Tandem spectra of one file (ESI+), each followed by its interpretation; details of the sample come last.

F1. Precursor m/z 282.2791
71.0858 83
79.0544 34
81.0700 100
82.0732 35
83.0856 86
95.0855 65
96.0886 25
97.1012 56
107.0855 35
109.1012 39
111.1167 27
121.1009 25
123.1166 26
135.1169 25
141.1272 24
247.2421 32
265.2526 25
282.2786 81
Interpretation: Likely formula C18H35NO ([M+H]+, ion C18H36NO+). Estimated probability 0.75. Eluted at 11.4 min.

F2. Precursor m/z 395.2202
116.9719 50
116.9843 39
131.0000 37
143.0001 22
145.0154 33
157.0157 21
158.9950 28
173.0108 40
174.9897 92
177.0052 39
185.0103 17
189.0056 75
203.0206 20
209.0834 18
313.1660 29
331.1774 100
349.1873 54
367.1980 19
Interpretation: No annotation. Eluted at 11.4 min.

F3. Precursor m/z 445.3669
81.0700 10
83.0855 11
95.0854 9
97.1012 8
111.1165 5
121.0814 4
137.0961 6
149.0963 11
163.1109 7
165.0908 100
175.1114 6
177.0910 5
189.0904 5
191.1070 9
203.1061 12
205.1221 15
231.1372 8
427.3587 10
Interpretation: Ion formula C29H49O3+; adduct and structure open. Likely class: Prenol lipids. Estimated probability 1.00. Eluted at 11.4 min.

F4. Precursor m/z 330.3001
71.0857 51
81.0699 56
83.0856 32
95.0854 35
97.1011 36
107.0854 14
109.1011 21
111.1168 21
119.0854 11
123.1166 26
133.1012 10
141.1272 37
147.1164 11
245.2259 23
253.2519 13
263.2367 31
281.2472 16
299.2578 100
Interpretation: Ion formula C19H40NO3+; adduct and structure open. Estimated probability 1.00. Eluted at 11.4 min.

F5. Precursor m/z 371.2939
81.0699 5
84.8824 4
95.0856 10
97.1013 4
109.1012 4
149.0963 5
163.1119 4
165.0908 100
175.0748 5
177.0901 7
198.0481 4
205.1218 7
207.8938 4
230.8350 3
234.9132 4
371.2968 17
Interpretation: Peaks explained: 205.1218 C13H17O2+, 177.0901 C11H13O2+, 175.0748 C11H11O2+, 165.0908 C10H13O2+, 149.0963 C10H13O+, 95.0856 C7H11+. Ion formula C25H39O2+; adduct and structure open. Estimated probability 0.98. Eluted at 11.5 min.
Structure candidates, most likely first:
  CC(=O)C(C)CCCC(C)CCCC1(C)CCc2c(C)c(O)c(C)c(C)c2O1 as [M+H-H2O]+ (0.07)
  CCC(C)=CCCC(C)=CCCC1(C)CCc2c(C)c(O)c(C)c(C)c2O1 as [M+H]+ (in silico) (0.05)
  something else (0.88)

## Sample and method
Organisms in the study include: Homo sapiens, Solanum lycopersicum
MS platform: Q Exactive
Preparation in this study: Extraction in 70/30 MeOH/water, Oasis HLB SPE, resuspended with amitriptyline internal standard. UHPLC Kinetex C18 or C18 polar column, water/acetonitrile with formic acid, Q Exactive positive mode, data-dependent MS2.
Extract: 70/30 methanol/water, SPE
Method: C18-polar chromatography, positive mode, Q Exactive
Group: mixture percent fecal 1_fecal 2_tomato_serum: 0_50_0_50
Material: mixture of extracts
Title: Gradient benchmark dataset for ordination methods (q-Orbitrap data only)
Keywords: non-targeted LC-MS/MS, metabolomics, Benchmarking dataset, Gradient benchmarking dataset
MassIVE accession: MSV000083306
